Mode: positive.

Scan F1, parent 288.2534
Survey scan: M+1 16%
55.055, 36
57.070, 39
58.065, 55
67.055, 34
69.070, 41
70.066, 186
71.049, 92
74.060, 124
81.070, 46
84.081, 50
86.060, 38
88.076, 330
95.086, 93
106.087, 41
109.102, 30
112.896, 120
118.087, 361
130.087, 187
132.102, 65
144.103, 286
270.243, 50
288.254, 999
Ion C16H34NO3+, likely [M+H]+ of C16H33NO3; structure open. RT 193 s. Energy setting: 35.
Fragment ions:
- m/z 288.254 C16H34NO3+ precursor
- m/z 270.243 C16H32NO2+ loss of H2O
- m/z 144.103 C7H14NO2+ loss of C9H20O
- m/z 132.102 C6H14NO2+ loss of C10H20O
- m/z 130.087 C6H12NO2+ loss of C10H22O
- m/z 118.087 C5H12NO2+ loss of C11H22O
- m/z 109.102 C8H13+ loss of C8H21NO3
- m/z 106.087 C4H12NO2+ loss of C12H22O
- m/z 95.086 C7H11+ loss of C9H23NO3
- m/z 88.076 C4H10NO+
- m/z 86.060 C4H8NO+
- m/z 84.081 C5H10N+
- m/z 81.070 C6H9+
- m/z 74.060 C3H8NO+
- m/z 71.049 C4H7O+
- m/z 70.066 C4H8N+
- m/z 69.070 C5H9+
- m/z 67.055 C5H7+
- m/z 58.065 C3H8N+
- m/z 57.070 C4H9+
- m/z 55.055 C4H7+

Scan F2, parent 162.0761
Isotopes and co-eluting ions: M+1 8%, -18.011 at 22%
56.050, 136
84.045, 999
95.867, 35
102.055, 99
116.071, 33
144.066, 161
Composition C6H12NO4+; not identified further. Likely class: Carboxylic acids and derivatives. RT 193 s. Energy setting: 35.
Fragment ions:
- m/z 144.066 C6H10NO3+ loss of H2O
- m/z 102.055 C4H8NO2+ loss of C2H4O2
- m/z 84.045 C4H6NO+ loss of C2H6O3
- m/z 56.050 C3H6N+ loss of C3H6O4

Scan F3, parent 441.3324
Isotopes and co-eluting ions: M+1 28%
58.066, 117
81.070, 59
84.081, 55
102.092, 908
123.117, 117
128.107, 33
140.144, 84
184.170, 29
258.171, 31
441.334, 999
Composition C24H45N2O5+; not identified further. Likely class: Piperidines. RT 197 s. Energy setting: 35.
Fragment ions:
- m/z 441.334 C24H45N2O5+ precursor
- m/z 140.144 C9H18N+
- m/z 123.117 C9H15+
- m/z 102.092 C5H12NO+
- m/z 84.081 C5H10N+
- m/z 81.070 C6H9+
- m/z 58.066 C3H8N+

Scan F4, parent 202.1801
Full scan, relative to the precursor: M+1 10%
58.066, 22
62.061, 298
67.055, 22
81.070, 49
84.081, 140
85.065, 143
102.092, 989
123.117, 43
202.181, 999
[M+H]+ of 4-Hydroxy-1-(2-hydroxyethyl)-2,2,6,6-tetramethylpiperidine (C11H23NO2); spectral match. CC1(C)CC(O)CC(C)(C)N1CCO. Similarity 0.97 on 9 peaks. RT 210 s. Energy setting: 35.
Fragment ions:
- m/z 202.181 C11H24NO2+ precursor
- m/z 123.117 C9H15+ loss of C2H9NO2
- m/z 102.092 C5H12NO+ loss of C6H12O
- m/z 85.065 C5H9O+ loss of C6H15NO
- m/z 84.081 C5H10N+ tetrahydropyridinium (piperidine type)
- m/z 81.070 C6H9+ loss of C5H15NO2
- m/z 67.055 C5H7+ loss of C6H17NO2
- m/z 62.061 C2H8NO+ loss of C9H16O

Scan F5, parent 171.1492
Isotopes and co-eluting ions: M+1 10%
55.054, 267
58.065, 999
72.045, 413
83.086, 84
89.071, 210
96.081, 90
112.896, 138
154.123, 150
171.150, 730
Ion C9H19N2O+, likely [M+H]+ of C9H18N2O; structure open. RT 211 s. Energy setting: 35.
Ranked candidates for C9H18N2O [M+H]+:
- CC1(C)CC(=NO)CC(C)(C)N1 (10%)
- none of these (90%)
Fragment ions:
- m/z 171.150 C9H19N2O+ precursor
- m/z 154.123 C9H16NO+ loss of NH3
- m/z 96.081 C6H10N+ loss of C3H9NO
- m/z 89.071 C3H9N2O+ loss of C6H10
- m/z 83.086 C6H11+ loss of C3H8N2O
- m/z 72.045 C3H6NO+ loss of C6H13N
- m/z 58.065 C3H8N+ loss of C6H11NO
- m/z 55.054 C4H7+ loss of C5H12N2O

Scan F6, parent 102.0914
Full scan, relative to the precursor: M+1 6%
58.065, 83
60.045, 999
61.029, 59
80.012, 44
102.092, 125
Composition C5H12NO+; not identified further. May be an in-source fragment. RT 216 s. Energy setting: 35.
Fragment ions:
- m/z 102.092 C5H12NO+ precursor
- m/z 60.045 C2H6NO+ loss of C3H6
- m/z 58.065 C3H8N+ loss of C2H4O

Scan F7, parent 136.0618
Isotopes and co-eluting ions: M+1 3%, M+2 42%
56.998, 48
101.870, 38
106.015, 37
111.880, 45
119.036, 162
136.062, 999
Composition C5H6N5+; not identified further. RT 218 s. Energy setting: 35.
Fragment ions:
- m/z 136.062 C5H6N5+ precursor
- m/z 119.036 C5H3N4+ loss of NH3

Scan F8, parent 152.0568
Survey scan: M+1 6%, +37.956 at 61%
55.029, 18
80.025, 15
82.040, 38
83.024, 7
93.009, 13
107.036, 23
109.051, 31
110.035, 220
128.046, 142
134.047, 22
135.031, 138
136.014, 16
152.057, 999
guanine, C5H5N5O, [M+H]+, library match (level 2). SMILES Nc1nc2nc[nH]c2c(=O)[nH]1. Belongs to Organoheterocyclic compounds / Imidazopyrimidines. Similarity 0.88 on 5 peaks. RT 226 s. Energy setting: 35.
Fragment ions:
- m/z 152.057 C5H6N5O+ precursor
- m/z 135.031 C5H3N4O+ loss of NH3
- m/z 134.047 C5H4N5+ loss of H2O
- m/z 110.035 C4H4N3O+ loss of CH2N2
- m/z 109.051 C4H5N4+ loss of HNCO

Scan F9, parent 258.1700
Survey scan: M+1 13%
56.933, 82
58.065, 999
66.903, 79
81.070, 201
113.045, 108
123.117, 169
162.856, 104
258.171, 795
Ion C13H24NO4+, likely [M+H]+ of C13H23NO4; structure open. RT 230 s. Energy setting: 35.
Ranked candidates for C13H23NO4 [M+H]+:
- 4-oxo-4-(2,2,6,6-tetramethylpiperidin-4-yl)oxybutanoic acid, CC1(C)CC(OC(=O)CCC(=O)O)CC(C)(C)N1 (22%)
- COC(=O)CC(=O)OC1CC(C)(C)NC(C)(C)C1 (7%)
- none of these (71%)
Fragment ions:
- m/z 258.171 C13H24NO4+ precursor
- m/z 123.117 C9H15+ loss of C4H9NO4
- m/z 81.070 C6H9+ loss of C7H15NO4
- m/z 58.065 C3H8N+

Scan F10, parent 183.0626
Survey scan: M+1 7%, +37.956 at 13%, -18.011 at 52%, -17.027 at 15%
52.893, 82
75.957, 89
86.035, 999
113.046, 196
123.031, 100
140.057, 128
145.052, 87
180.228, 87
Ion C5H7N6O2+, likely [M+H]+ of C5H6N6O2; structure open. RT 230 s. Energy setting: 35.
Fragment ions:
- m/z 123.031 C4H3N4O+ loss of CH4N2O

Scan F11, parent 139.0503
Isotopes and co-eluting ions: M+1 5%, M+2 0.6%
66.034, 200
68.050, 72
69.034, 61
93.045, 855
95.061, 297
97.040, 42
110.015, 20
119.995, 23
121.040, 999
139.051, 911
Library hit: Urocanic acid; C6H6N2O2; [M+H]+; O=C(O)C=Cc1cnc[nH]1. Class: Azoles. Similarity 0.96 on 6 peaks. RT 247 s. Energy setting: 35.
Fragment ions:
- m/z 139.051 C6H7N2O2+ precursor
- m/z 121.040 C6H5N2O+ loss of H2O
- m/z 97.040 C4H5N2O+ loss of C2H2O
- m/z 95.061 C5H7N2+ loss of CO2
- m/z 93.045 C5H5N2+ loss of CH2O2
- m/z 68.050 C4H6N+ loss of C2HNO2
- m/z 66.034 C4H4N+ loss of C2H3NO2

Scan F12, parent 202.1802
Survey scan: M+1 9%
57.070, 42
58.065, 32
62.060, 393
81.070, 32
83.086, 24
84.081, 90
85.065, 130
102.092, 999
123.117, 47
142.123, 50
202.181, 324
[M+H]+, C11H23NO2, OCCN1C(C)(C)CC(O)CC1(C)C, 4-Hydroxy-1-(2-hydroxyethyl)-2,2,6,6-tetramethylpiperidine [level 2]. RT 253 s. Energy setting: 35.
Fragment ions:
- m/z 202.181 C11H24NO2+ precursor
- m/z 123.117 C9H15+ loss of C2H9NO2
- m/z 102.092 C5H12NO+ loss of C6H12O
- m/z 85.065 C5H9O+ loss of C6H15NO
- m/z 84.081 C5H10N+ tetrahydropyridinium (piperidine type)
- m/z 83.086 C6H11+ loss of C5H13NO2
- m/z 81.070 C6H9+ loss of C5H15NO2
- m/z 62.060 C2H8NO+ loss of C9H16O
- m/z 58.065 C3H8N+ loss of C8H16O2
- m/z 57.070 C4H9+ loss of C7H15NO2

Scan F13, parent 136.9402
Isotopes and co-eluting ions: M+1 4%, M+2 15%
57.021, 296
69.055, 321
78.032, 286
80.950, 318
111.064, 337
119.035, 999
No confident match or formula. RT 255 s. Energy setting: 35.

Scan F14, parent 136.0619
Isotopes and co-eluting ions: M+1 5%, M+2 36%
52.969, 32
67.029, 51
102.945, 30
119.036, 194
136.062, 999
Composition C5H6N5+; not identified further. Likely class: Imidazopyrimidines. RT 256 s. Energy setting: 35.
Fragment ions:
- m/z 136.062 C5H6N5+ precursor
- m/z 119.036 C5H3N4+ loss of NH3
- m/z 67.029 C3H3N2+ loss of C2H3N3

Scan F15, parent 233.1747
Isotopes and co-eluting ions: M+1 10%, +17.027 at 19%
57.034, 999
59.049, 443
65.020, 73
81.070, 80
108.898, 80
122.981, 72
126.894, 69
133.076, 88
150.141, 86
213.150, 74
Composition C12H25O4+; not identified further. RT 269 s. Energy setting: 35.
Ranked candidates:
- C=CCOCC(C)OCC(C)OCC(C)O as [M+H]+ (5%)
- Tetrapropylene glycol, CC(O)COC(C)COC(C)COC(C)CO as [M+H-H2O]+ (5%)
- none of these (90%)
Fragment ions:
- m/z 81.070 C6H9+ loss of C6H16O4
- m/z 59.049 C3H7O+ loss of C9H18O3
- m/z 57.034 C3H5O+ loss of C9H20O3

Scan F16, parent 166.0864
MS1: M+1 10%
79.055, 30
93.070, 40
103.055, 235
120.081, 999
Phenylalanine, C9H11NO2, [M+H]+, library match (level 2). SMILES NC(Cc1ccccc1)C(=O)O. (Organic acids and derivatives > Carboxylic acids and derivatives). RT 276 s. Energy setting: 35.
Fragment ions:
- m/z 120.081 C8H10N+ loss of CH2O2
- m/z 103.055 C8H7+ loss of CH5NO2
- m/z 93.070 C7H9+ loss of C2H3NO2
- m/z 79.055 C6H7+ loss of C3H5NO2

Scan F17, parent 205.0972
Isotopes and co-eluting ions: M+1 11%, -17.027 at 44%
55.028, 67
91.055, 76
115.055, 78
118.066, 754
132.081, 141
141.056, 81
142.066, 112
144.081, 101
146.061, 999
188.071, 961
C11H12N2O2, seen as [M+H]+. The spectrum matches Tryptophan, NC(Cc1c[nH]c2ccccc12)C(=O)O (MSI level 2). Class: Organoheterocyclic compounds / Indoles and derivatives. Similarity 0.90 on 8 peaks. RT 283 s. Energy setting: 35.
Fragment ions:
- m/z 188.071 C11H10NO2+ loss of NH3
- m/z 146.061 C9H8NO+ loss of C2H5NO
- m/z 144.081 C10H10N+ loss of CH3NO2
- m/z 142.066 C10H8N+ loss of CH5NO2
- m/z 132.081 C9H10N+ from *Cc1c[nH]c2ccccc12
- m/z 118.066 C8H8N+ from *c1c[nH]c2ccccc12
- m/z 115.055 C9H7+ loss of C2H6N2O2
- m/z 91.055 C7H7+ loss of C4H6N2O2

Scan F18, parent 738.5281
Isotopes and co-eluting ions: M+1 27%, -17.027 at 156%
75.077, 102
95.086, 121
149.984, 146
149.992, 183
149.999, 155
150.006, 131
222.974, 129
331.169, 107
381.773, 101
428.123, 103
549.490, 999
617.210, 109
Lipid: PG 32:1 (C38H73O10P, [M+NH4]+). RT 286 s. Energy setting: 35.
Fragment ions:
- m/z 549.490 C35H65O4+ loss of C3H12NO6P
- m/z 331.169 C16H28O5P+
- m/z 95.086 C7H11+

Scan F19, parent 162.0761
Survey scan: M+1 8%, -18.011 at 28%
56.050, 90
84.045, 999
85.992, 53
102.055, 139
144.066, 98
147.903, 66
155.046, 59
Composition C6H12NO4+; not identified further. Likely class: Carboxylic acids and derivatives. RT 288 s. Energy setting: 35.
Fragment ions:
- m/z 144.066 C6H10NO3+ loss of H2O
- m/z 102.055 C4H8NO2+ loss of C2H4O2
- m/z 84.045 C4H6NO+ loss of C2H6O3
- m/z 56.050 C3H6N+ loss of C3H6O4

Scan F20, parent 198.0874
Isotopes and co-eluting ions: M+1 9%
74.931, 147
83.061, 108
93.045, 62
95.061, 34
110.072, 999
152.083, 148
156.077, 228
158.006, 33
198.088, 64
Neutral formula C8H11N3O3 ([M+H]+); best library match N-Acetylhistidine, SMILES CC(=O)NC(Cc1c[nH]cn1)C(=O)O. Compound class: Carboxylic acids and derivatives. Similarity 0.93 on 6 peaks. RT 289 s. Energy setting: 35.
Fragment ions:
- m/z 198.088 C8H12N3O3+ precursor
- m/z 156.077 C6H10N3O2+ loss of C2H2O
- m/z 152.083 C7H10N3O+ loss of CH2O2
- m/z 110.072 C5H8N3+ histidine immonium
- m/z 95.061 C5H7N2+ loss of C3H5NO3
- m/z 93.045 C5H5N2+ loss of C3H7NO3
- m/z 83.061 C4H7N2+ from *Cc1c[nH]cn1

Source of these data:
Species: Vibrio cholerae
Mass spectrometer: Thermo Fusion Orbitrap
Study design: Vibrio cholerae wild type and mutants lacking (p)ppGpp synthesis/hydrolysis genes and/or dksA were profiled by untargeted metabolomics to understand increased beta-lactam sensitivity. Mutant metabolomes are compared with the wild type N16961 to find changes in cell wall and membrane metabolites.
Strain: N16961 background
Method: hilic pos
Material: bacterial cells
Sample: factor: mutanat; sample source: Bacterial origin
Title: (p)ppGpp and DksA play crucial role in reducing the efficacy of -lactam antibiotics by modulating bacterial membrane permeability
